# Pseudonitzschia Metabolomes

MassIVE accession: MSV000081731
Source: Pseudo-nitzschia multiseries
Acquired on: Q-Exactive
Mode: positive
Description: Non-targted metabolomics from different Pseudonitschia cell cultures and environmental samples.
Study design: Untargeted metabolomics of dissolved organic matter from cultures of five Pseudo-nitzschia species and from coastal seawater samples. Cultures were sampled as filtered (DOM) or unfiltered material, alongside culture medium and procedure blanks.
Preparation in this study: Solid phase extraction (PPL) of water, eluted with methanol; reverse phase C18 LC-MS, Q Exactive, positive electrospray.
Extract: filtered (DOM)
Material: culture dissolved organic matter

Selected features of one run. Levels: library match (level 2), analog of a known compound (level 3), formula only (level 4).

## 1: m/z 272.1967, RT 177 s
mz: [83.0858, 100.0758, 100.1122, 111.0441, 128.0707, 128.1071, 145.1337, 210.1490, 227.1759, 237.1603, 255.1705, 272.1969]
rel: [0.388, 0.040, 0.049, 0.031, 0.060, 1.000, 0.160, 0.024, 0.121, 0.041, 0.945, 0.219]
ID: The ion is C13H26N3O3+. Class: Carboxylic acids and derivatives.
Annotated peaks: 272.1969 precursor; 255.1705 C13H23N2O3+ loss of NH3; 237.1603 C13H21N2O2+ loss of H2O + NH3; 227.1759 C12H23N2O2+ loss of CH3NO; 145.1337 C7H17N2O+; 128.1071 C7H14NO+; 128.0707 C6H10NO2+; 100.1122 C6H14N+; 83.0858 C6H11+

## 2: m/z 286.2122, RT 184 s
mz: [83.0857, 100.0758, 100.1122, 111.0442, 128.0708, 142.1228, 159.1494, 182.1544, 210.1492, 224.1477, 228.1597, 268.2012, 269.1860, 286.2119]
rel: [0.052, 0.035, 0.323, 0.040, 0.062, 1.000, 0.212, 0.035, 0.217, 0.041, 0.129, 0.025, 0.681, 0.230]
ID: Likely formula C14H27N3O3 ([M+H]+, ion C14H28N3O3+).
Ranked candidates for C14H27N3O3 [M+H]+: CC(=O)NCCCCCCNC(=O)CCCCC(N)=O (in silico): 19%; other: 81%
Annotated peaks: 286.2119 precursor; 269.1860 C14H25N2O3+ loss of NH3; 228.1597 C12H22NO3+ loss of C2H6N2; 210.1492 C12H20NO2+ loss of C2H8N2O; 159.1494 C8H19N2O+; 142.1228 C8H16NO+; 128.0708 C6H10NO2+; 100.1122 C6H14N+; 83.0857 C6H11+

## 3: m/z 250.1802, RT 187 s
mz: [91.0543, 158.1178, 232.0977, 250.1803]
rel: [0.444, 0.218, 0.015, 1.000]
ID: Likely formula C15H24NO2 ([M]+, ion C15H24NO2+).
Ranked candidates: C[N+](C)(CCCCCC(=O)O)Cc1ccccc1 as [M]+ (in silico): 21%; 8-(benzylamino)octanoic acid, O=C(O)CCCCCCCNCc1ccccc1 as [M+H]+: 3%; other: 76%
Annotated peaks: 250.1803 precursor; 158.1178 C8H16NO2+ loss of C7H8; 91.0543 C7H7+

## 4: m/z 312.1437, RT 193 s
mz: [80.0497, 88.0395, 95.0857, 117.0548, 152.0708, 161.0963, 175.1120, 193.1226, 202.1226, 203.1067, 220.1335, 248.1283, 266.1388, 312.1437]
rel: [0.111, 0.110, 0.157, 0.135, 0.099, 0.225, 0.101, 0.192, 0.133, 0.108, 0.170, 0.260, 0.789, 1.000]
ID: [M+H]+ of 3-Pyrrolidineacetic acid, 2-carboxy-4-[(1Z,3E,5R)-5-carboxy-1-methyl-1,3-hexadien-1-yl]-, (2S,3S,4S)- (C15H21NO6); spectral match. C(C)(=CC=CC(C)C(=O)O)C1CNC(C(=O)O)C1CC(=O)O. Belongs to Organic acids and derivatives > Carboxylic acids and derivatives.
Annotated peaks: 312.1437 precursor; 266.1388 C14H20NO4+ loss of CH2O2; 248.1283 C14H18NO3+ loss of CH2O2 + H2O; 220.1335 C13H18NO2+ loss of C2H4O4; 203.1067 C13H15O2+; 202.1226 C13H16NO+; 193.1226 C12H17O2+; 175.1120 C12H15O+; 161.0963 C11H13O+; 152.0708 C8H10NO2+; 95.0857 C7H11+; 88.0395 C3H6NO2+; 80.0497 C5H6N+

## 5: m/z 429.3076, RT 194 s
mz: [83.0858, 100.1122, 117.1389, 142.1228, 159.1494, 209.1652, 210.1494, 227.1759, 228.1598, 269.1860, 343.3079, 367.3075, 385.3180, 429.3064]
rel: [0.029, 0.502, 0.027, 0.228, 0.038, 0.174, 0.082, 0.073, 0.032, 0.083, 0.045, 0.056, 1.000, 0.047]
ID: Likely formula C21H40N4O5 ([M+H]+, ion C21H41N4O5+). Class: Fatty Acyls.
Annotated peaks: 429.3064 precursor; 385.3180 C20H41N4O3+ loss of CO2; 367.3075 C20H39N4O2+ loss of CH2O3; 343.3079 C18H39N4O2+ loss of C3H2O3; 269.1860 C14H25N2O3+; 227.1759 C12H23N2O2+; 210.1494 C12H20NO2+; 209.1652 C12H21N2O+; 142.1228 C8H16NO+; 100.1122 C6H14N+

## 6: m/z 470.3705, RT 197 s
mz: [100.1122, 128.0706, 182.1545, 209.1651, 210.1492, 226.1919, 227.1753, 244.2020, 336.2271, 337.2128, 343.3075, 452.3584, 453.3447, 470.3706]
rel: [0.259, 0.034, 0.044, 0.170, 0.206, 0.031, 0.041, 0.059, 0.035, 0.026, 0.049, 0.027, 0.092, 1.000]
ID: Likely formula C24H47N5O4 ([M+H]+, ion C24H48N5O4+).
Annotated peaks: 470.3706 precursor; 453.3447 C24H45N4O4+ loss of NH3; 343.3075 C18H39N4O2+; 244.2020 C12H26N3O2+; 227.1753 C12H23N2O2+; 226.1919 C12H24N3O+; 210.1492 C12H20NO2+; 209.1651 C12H21N2O+; 182.1545 C11H20NO+; 128.0706 C6H10NO2+; 100.1122 C6H14N+

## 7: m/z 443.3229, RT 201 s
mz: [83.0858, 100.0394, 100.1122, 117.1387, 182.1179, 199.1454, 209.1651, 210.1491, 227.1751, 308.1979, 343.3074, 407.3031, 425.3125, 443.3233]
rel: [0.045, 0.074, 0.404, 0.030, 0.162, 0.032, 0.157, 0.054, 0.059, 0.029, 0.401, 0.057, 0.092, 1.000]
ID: Likely formula C22H42N4O5 ([M+H]+, ion C22H43N4O5+).
Ranked candidates for C22H42N4O5 [M+H]+: NCCCCCCNC(=O)CCCCC(=O)NCCCCCCNC(=O)CCC(=O)O (in silico): 15%; other: 85%
Annotated peaks: 443.3233 precursor; 425.3125 C22H41N4O4+ loss of H2O; 407.3031 C22H39N4O3+ loss of 2 H2O; 343.3074 C18H39N4O2+; 227.1751 C12H23N2O2+; 210.1491 C12H20NO2+; 209.1651 C12H21N2O+; 182.1179 C10H16NO2+; 117.1387 C6H17N2+; 100.1122 C6H14N+; 100.0394 C4H6NO2+; 83.0858 C6H11+

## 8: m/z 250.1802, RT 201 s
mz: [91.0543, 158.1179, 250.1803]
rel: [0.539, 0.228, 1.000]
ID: Likely formula C15H24NO2 ([M]+, ion C15H24NO2+).
Ranked candidates: C[N+](C)(CCCCCC(=O)O)Cc1ccccc1 as [M]+ (in silico): 21%; 8-(benzylamino)octanoic acid, O=C(O)CCCCCCCNCc1ccccc1 as [M+H]+: 3%; other: 76%
Annotated peaks: 250.1803 precursor; 158.1179 C8H16NO2+ loss of C7H8; 91.0543 C7H7+

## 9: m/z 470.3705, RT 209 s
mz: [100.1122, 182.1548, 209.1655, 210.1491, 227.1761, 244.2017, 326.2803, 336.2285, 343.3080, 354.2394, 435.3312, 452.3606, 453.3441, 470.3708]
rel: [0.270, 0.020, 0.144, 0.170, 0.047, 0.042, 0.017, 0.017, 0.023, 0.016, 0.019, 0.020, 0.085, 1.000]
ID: Likely formula C24H47N5O4 ([M+H]+, ion C24H48N5O4+).
Annotated peaks: 470.3708 precursor; 453.3441 C24H45N4O4+ loss of NH3; 452.3606 C24H46N5O3+ loss of H2O; 354.2394 C18H32N3O4+; 343.3080 C18H39N4O2+; 326.2803 C18H36N3O2+; 244.2017 C12H26N3O2+; 227.1761 C12H23N2O2+; 210.1491 C12H20NO2+; 209.1655 C12H21N2O+; 182.1548 C11H20NO+; 100.1122 C6H14N+

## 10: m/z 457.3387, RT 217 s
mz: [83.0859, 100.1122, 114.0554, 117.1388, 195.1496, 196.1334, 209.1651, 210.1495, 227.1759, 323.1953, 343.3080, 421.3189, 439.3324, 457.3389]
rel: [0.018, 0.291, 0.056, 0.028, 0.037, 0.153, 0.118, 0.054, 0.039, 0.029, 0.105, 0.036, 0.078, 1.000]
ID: Likely formula C23H44N4O5 ([M+H]+, ion C23H45N4O5+).
Annotated peaks: 457.3389 precursor; 421.3189 C23H41N4O3+ loss of 2 H2O; 343.3080 C18H39N4O2+; 227.1759 C12H23N2O2+; 210.1495 C12H20NO2+; 209.1651 C12H21N2O+; 196.1334 C11H18NO2+; 195.1496 C11H19N2O+; 117.1388 C6H17N2+; 114.0554 C5H8NO2+; 100.1122 C6H14N+; 83.0859 C6H11+

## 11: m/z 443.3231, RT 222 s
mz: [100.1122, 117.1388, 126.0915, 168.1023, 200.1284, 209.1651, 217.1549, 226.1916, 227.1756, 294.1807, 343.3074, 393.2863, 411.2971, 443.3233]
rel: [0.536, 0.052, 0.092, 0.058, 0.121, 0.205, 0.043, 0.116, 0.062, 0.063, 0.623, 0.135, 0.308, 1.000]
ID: Likely formula C22H42N4O5 ([M+H]+, ion C22H43N4O5+). Class: Carboxylic acids and derivatives.
Ranked candidates for C22H42N4O5 [M+H]+: COC(=O)CC(=O)NCCCCCCNC(=O)CCCCC(=O)NCCCCCCN (in silico): 16%; other: 84%
Annotated peaks: 443.3233 precursor; 411.2971 C21H39N4O4+ loss of CH4O; 393.2863 C21H37N4O3+ loss of CH6O2; 343.3074 C18H39N4O2+; 227.1756 C12H23N2O2+; 226.1916 C12H24N3O+; 217.1549 C10H21N2O3+; 209.1651 C12H21N2O+; 200.1284 C10H18NO3+; 168.1023 C9H14NO2+; 126.0915 C7H12NO+; 117.1388 C6H17N2+; 100.1122 C6H14N+

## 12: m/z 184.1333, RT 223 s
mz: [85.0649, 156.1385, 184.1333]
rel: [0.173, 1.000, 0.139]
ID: The ion is C10H18NO2+.
Annotated peaks: 184.1333 precursor; 156.1385 C9H18NO+ loss of CO; 85.0649 C5H9O+ loss of C5H9NO

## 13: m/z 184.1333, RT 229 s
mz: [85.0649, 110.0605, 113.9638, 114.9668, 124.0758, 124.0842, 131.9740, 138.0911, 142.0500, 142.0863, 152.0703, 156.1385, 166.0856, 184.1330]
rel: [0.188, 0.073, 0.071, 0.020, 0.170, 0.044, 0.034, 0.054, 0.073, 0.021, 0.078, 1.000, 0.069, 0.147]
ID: The ion is C10H18NO2+.
Annotated peaks: 184.1330 precursor; 156.1385 C9H18NO+ loss of CO; 138.0911 C8H12NO+ loss of C2H6O; 124.0758 C7H10NO+ loss of C3H8O; 110.0605 C6H8NO+ loss of C4H10O; 85.0649 C5H9O+ loss of C5H9NO

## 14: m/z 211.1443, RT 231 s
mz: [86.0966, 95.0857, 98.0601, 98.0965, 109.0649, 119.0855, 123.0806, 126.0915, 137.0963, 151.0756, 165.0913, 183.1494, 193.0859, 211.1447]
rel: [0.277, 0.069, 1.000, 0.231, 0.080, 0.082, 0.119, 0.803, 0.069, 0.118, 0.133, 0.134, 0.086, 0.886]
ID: The ion is C11H19N2O2+.
Annotated peaks: 211.1447 precursor; 183.1494 C10H19N2O+ loss of CO; 165.0913 C10H13O2+ loss of CH6N2; 151.0756 C9H11O2+ loss of C2H8N2; 137.0963 C9H13O+ loss of C2H6N2O; 126.0915 C7H12NO+ loss of C4H7NO; 123.0806 C8H11O+ loss of C3H8N2O; 119.0855 C9H11+ loss of C2H8N2O2; 109.0649 C7H9O+; 98.0965 C6H12N+; 98.0601 C5H8NO+; 95.0857 C7H11+; 86.0966 C5H12N+

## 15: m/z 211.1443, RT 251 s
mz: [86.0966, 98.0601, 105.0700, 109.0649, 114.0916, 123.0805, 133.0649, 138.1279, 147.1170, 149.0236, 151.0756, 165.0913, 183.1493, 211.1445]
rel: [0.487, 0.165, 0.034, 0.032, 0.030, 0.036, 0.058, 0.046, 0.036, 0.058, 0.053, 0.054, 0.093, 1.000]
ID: The ion is C11H19N2O2+.
Annotated peaks: 211.1445 precursor; 183.1493 C10H19N2O+ loss of CO; 165.0913 C10H13O2+ loss of CH6N2; 151.0756 C9H11O2+ loss of C2H8N2; 138.1279 C9H16N+ loss of C2H3NO2; 133.0649 C9H9O+ loss of C2H10N2O; 123.0805 C8H11O+ loss of C3H8N2O; 114.0916 C6H12NO+ loss of C5H7NO; 109.0649 C7H9O+; 105.0700 C8H9+; 98.0601 C5H8NO+; 86.0966 C5H12N+

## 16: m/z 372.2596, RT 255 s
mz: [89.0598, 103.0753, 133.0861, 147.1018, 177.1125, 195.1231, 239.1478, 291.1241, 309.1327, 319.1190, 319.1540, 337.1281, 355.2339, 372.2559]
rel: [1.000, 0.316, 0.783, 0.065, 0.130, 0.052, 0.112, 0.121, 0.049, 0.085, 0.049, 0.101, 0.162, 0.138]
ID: Likely formula C16H34O8 ([M+NH4]+, ion C16H38NO8+). Class: Organooxygen compounds.
Ranked candidates for C16H34O8 [M+NH4]+: CC(CO)OCC(C)OCCOCCOCCOCCOCCO (in silico): 10%; CC(O)COC(C)COCCOCCOCCOCCOCCO (in silico): 6%; other: 84%
Annotated peaks: 372.2559 precursor; 355.2339 C16H35O8+ loss of NH3; 195.1231 C8H19O5+; 177.1125 C8H17O4+; 147.1018 C7H15O3+; 133.0861 C6H13O3+; 103.0753 C5H11O2+; 89.0598 C4H9O2+

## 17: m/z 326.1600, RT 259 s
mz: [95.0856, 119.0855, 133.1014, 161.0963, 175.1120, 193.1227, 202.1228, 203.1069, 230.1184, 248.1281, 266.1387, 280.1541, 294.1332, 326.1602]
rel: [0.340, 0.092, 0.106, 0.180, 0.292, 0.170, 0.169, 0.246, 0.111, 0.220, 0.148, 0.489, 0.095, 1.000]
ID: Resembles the [M+H]+ spectrum of 3-Pyrrolidineacetic acid, 2-carboxy-4-[(1Z,3E,5R)-5-carboxy-1-methyl-1,3-hexadien-1-yl]-, (2S,3S,4S)- (CC(=CC=CC(C)C(=O)O)C1CNC(C(=O)O)C1CC(=O)O, m/z 312.1442); the precursor differs by +CH2. Formula C16H23NO6, [M+H]+. Most simply one more CH2 (methylated form or homolog), position undetermined. Treat the relationship as a lead only.
Annotated peaks: 326.1602 precursor; 294.1332 C15H20NO5+ loss of CH4O; 280.1541 C15H22NO4+ loss of CH2O2; 266.1387 C14H20NO4+ loss of C2H4O2; 248.1281 C14H18NO3+ loss of C2H6O3; 230.1184 C14H16NO2+ loss of C2H8O4; 203.1069 C13H15O2+; 202.1228 C13H16NO+; 193.1227 C12H17O2+; 175.1120 C12H15O+; 161.0963 C11H13O+; 133.1014 C10H13+; 119.0855 C9H11+; 95.0856 C7H11+

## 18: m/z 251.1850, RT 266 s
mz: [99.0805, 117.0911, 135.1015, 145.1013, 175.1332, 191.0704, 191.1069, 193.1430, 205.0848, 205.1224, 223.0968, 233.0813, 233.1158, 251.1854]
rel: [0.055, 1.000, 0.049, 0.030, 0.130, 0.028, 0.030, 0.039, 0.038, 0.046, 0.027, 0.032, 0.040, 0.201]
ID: Likely formula C12H26O5 ([M+H]+, ion C12H27O5+). Class: Organooxygen compounds.
Annotated peaks: 251.1854 precursor; 175.1332 C9H19O3+ loss of C3H8O2; 135.1015 C6H15O3+; 117.0911 C6H13O2+; 99.0805 C6H11O+

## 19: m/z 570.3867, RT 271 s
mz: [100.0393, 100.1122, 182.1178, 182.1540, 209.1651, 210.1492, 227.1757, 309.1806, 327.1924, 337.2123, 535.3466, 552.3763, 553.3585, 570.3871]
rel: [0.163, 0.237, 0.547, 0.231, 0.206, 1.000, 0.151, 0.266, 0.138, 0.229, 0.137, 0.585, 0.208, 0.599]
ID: Likely formula C28H51N5O7 ([M+H]+, ion C28H52N5O7+).
Annotated peaks: 570.3871 precursor; 553.3585 C28H49N4O7+ loss of NH3; 552.3763 C28H50N5O6+ loss of H2O; 337.2123 C18H29N2O4+; 327.1924 C16H27N2O5+; 309.1806 C16H25N2O4+; 227.1757 C12H23N2O2+; 210.1492 C12H20NO2+; 209.1651 C12H21N2O+; 182.1540 C11H20NO+; 182.1178 C10H16NO2+; 100.1122 C6H14N+; 100.0393 C4H6NO2+

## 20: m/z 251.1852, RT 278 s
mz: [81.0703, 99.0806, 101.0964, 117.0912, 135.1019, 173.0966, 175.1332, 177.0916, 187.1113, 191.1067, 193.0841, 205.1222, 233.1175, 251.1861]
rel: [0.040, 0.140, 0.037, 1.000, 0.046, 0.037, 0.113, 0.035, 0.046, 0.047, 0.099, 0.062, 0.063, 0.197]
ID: Likely formula C12H26O5 ([M+H]+, ion C12H27O5+). Class: Organooxygen compounds.
Ranked candidates for C12H26O5 [M+H]+: Tetrapropylene glycol, CC(O)COC(C)COC(C)COC(C)CO: 16%; 3-[3-[3-(3-hydroxypropoxy)propoxy]propoxy]propan-1-ol, OCCCOCCCOCCCOCCCO: 7%; CC(O)COC(C)COCC(C)OCC(C)O: 6%; CC(O)COCC(C)OC(C)COCC(C)O: 4%; other: 67%
Annotated peaks: 251.1861 precursor; 175.1332 C9H19O3+ loss of C3H8O2; 135.1019 C6H15O3+; 117.0912 C6H13O2+; 99.0806 C6H11O+; 81.0703 C6H9+

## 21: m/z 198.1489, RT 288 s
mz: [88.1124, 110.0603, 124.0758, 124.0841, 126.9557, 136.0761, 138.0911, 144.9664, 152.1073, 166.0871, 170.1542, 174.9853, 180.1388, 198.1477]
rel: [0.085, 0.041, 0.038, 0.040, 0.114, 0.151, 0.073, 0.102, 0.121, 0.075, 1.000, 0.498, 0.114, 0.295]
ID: The ion is C11H20NO2+.
Annotated peaks: 198.1477 precursor; 180.1388 C11H18NO+ loss of H2O; 170.1542 C10H20NO+ loss of CO; 152.1073 C9H14NO+ loss of C2H6O; 138.0911 C8H12NO+ loss of C3H8O; 136.0761 C8H10NO+ loss of C3H10O; 110.0603 C6H8NO+ loss of C5H12O; 88.1124 C5H14N+

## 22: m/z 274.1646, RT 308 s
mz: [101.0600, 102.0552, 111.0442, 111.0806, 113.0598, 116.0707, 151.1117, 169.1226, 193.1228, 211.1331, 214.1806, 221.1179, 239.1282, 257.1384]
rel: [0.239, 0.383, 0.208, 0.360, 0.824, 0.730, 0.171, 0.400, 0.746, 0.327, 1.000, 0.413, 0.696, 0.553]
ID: The ion is C13H24NO5+.
Annotated peaks: 257.1384 C13H21O5+ loss of NH3; 239.1282 C13H19O4+ loss of H2O + NH3; 221.1179 C13H17O3+ loss of 2 H2O + NH3; 211.1331 C12H19O3+ loss of CH5NO2; 193.1228 C12H17O2+ loss of CH7NO3; 169.1226 C10H17O2+; 151.1117 C10H15O+; 113.0598 C6H9O2+; 111.0806 C7H11O+; 111.0442 C6H7O2+; 101.0600 C5H9O2+

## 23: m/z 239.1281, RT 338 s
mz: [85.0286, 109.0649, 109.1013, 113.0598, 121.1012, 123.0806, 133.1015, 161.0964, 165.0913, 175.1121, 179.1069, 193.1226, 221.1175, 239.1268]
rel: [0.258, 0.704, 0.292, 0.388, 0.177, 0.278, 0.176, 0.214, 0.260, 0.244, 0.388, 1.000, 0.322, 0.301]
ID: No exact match. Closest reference: Methyl jasmonate, CCC=CCC1C(=O)CCC1CC(=O)OC ([M+H]+ 225.1485), shifted by +13.9793 (+O -H2). So [M+H]+ of C13H18O4. The scaffold is a hypothesis.
Annotated peaks: 239.1268 precursor; 221.1175 C13H17O3+ loss of H2O; 193.1226 C12H17O2+ loss of CH2O2; 179.1069 C11H15O2+ loss of C2H4O2; 175.1121 C12H15O+ loss of CH2O2 + H2O; 165.0913 C10H13O2+ loss of C3H6O2; 161.0964 C11H13O+ loss of C2H6O3; 133.1015 C10H13+; 123.0806 C8H11O+; 121.1012 C9H13+; 109.1013 C8H13+; 109.0649 C7H9O+

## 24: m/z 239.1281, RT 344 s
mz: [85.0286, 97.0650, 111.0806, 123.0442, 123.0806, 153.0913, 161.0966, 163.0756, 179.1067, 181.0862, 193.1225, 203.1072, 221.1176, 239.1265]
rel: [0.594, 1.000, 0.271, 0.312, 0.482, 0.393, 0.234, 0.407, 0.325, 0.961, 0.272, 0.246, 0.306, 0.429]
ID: The ion is C13H19O4+.
Annotated peaks: 239.1265 precursor; 221.1176 C13H17O3+ loss of H2O; 203.1072 C13H15O2+ loss of 2 H2O; 193.1225 C12H17O2+ loss of CH2O2; 181.0862 C10H13O3+ loss of C3H6O; 179.1067 C11H15O2+ loss of C2H4O2; 163.0756 C10H11O2+ loss of C3H8O2; 161.0966 C11H13O+ loss of C2H6O3; 153.0913 C9H13O2+ loss of C4H6O2; 123.0806 C8H11O+; 123.0442 C7H7O2+; 111.0806 C7H11O+; 97.0650 C6H9O+; 85.0286 C4H5O2+

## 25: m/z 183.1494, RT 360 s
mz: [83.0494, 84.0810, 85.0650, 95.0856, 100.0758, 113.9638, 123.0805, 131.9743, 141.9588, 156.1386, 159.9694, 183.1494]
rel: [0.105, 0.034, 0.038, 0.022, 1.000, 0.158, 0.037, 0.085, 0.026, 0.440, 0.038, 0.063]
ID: Likely formula C10H18N2O ([M+H]+, ion C10H19N2O+).
Annotated peaks: 183.1494 precursor; 156.1386 C9H18NO+ loss of HCN; 100.0758 C5H10NO+ loss of C5H9N; 83.0494 C5H7O+

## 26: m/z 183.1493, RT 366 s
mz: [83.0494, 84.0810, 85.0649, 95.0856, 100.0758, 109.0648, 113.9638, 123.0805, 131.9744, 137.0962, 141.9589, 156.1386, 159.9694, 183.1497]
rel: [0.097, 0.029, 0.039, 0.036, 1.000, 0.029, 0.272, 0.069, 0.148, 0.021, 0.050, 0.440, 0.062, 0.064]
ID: Likely formula C10H18N2O ([M+H]+, ion C10H19N2O+).
Annotated peaks: 183.1497 precursor; 156.1386 C9H18NO+ loss of HCN; 123.0805 C8H11O+ loss of C2H8N2; 100.0758 C5H10NO+ loss of C5H9N; 83.0494 C5H7O+

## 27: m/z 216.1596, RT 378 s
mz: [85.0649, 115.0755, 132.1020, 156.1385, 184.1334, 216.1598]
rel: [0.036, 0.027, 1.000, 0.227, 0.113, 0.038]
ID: Likely formula C11H21NO3 ([M+H]+, ion C11H22NO3+). Class: Carboxylic acids and derivatives.
Annotated peaks: 216.1598 precursor; 184.1334 C10H18NO2+ loss of CH4O; 156.1385 C9H18NO+ loss of C2H4O2; 132.1020 C6H14NO2+ loss of C5H8O

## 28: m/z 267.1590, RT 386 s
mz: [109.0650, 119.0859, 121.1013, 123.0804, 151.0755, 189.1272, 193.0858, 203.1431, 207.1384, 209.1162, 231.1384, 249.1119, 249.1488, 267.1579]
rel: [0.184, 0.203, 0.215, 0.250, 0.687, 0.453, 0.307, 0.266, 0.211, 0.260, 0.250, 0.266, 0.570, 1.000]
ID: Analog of parthenolide (C=C1C(=O)OC2C1CCC(C)=CCCC1(C)OC21); mass difference +18.0106, +H2O. That gives C15H23O4+. The scaffold is a hypothesis.
Annotated peaks: 267.1579 precursor; 249.1488 C15H21O3+ loss of H2O; 231.1384 C15H19O2+ loss of 2 H2O; 207.1384 C13H19O2+ loss of C2H4O2; 203.1431 C14H19O+ loss of CH2O2 + H2O; 193.0858 C11H13O3+ loss of C4H10O; 189.1272 C13H17O+ loss of C2H6O3; 151.0755 C9H11O2+; 123.0804 C8H11O+; 121.1013 C9H13+; 119.0859 C9H11+; 109.0650 C7H9O+

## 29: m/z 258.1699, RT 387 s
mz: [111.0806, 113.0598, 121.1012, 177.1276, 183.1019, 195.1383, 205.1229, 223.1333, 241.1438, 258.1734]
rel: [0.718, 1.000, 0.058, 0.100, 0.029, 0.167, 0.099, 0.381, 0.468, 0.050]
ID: The ion is C13H24NO4+. Class: Lactones.
Annotated peaks: 258.1734 precursor; 241.1438 C13H21O4+ loss of NH3; 223.1333 C13H19O3+ loss of H2O + NH3; 205.1229 C13H17O2+ loss of 2 H2O + NH3; 195.1383 C12H19O2+ loss of CH5NO2; 177.1276 C12H17O+ loss of CH7NO3; 121.1012 C9H13+; 113.0598 C6H9O2+; 111.0806 C7H11O+

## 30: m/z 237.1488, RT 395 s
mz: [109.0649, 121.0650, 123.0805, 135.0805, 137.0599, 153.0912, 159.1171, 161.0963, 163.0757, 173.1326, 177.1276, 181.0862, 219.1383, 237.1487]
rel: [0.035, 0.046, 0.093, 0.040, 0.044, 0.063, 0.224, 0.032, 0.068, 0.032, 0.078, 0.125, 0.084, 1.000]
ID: The ion is C14H21O3+.
Annotated peaks: 237.1487 precursor; 219.1383 C14H19O2+ loss of H2O; 181.0862 C10H13O3+ loss of C4H8; 177.1276 C12H17O+ loss of C2H4O2; 173.1326 C13H17+ loss of CH2O2 + H2O; 163.0757 C10H11O2+ loss of C4H10O; 161.0963 C11H13O+ loss of C3H8O2; 159.1171 C12H15+ loss of C2H6O3; 153.0912 C9H13O2+ loss of C5H8O; 137.0599 C8H9O2+; 135.0805 C9H11O+; 123.0805 C8H11O+; 121.0650 C8H9O+; 109.0649 C7H9O+

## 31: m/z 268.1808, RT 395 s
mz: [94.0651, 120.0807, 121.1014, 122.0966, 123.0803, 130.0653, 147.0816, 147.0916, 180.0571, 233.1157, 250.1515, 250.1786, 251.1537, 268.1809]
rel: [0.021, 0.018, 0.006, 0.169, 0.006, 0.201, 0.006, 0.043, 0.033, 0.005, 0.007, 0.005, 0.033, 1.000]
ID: Likely formula C17H21N3 ([M+H]+, ion C17H22N3+).
Annotated peaks: 268.1809 precursor; 251.1537 C17H19N2+ loss of NH3; 147.0916 C9H11N2+; 130.0653 C9H8N+; 122.0966 C8H12N+; 120.0807 C8H10N+; 94.0651 C6H8N+

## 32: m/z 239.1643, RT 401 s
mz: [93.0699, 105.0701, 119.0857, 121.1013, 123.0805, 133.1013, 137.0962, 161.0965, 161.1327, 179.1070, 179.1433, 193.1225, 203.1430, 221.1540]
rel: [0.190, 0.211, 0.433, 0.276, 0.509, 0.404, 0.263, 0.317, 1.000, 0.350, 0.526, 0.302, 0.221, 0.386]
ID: Likely formula C14H22O3 ([M+H]+, ion C14H23O3+).
Annotated peaks: 221.1540 C14H21O2+ loss of H2O; 203.1430 C14H19O+ loss of 2 H2O; 193.1225 C12H17O2+ loss of C2H6O; 179.1433 C12H19O+ loss of C2H4O2; 179.1070 C11H15O2+ loss of C3H8O; 161.1327 C12H17+ loss of C2H6O3; 161.0965 C11H13O+ loss of C3H10O2; 137.0962 C9H13O+; 133.1013 C10H13+; 123.0805 C8H11O+; 121.1013 C9H13+; 119.0857 C9H11+; 105.0701 C8H9+; 93.0699 C7H9+

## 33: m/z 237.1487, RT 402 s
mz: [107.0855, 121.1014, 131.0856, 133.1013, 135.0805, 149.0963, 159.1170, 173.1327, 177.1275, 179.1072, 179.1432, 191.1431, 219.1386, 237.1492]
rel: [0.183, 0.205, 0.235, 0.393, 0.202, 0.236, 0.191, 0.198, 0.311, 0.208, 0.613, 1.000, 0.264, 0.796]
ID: The ion is C14H21O3+.
Annotated peaks: 237.1492 precursor; 219.1386 C14H19O2+ loss of H2O; 191.1431 C13H19O+ loss of CH2O2; 179.1432 C12H19O+ loss of C2H2O2; 179.1072 C11H15O2+ loss of C3H6O; 177.1275 C12H17O+ loss of C2H4O2; 173.1327 C13H17+ loss of CH2O2 + H2O; 159.1170 C12H15+ loss of C2H6O3; 149.0963 C10H13O+ loss of C4H8O2; 135.0805 C9H11O+; 133.1013 C10H13+; 131.0856 C10H11+; 121.1014 C9H13+; 107.0855 C8H11+
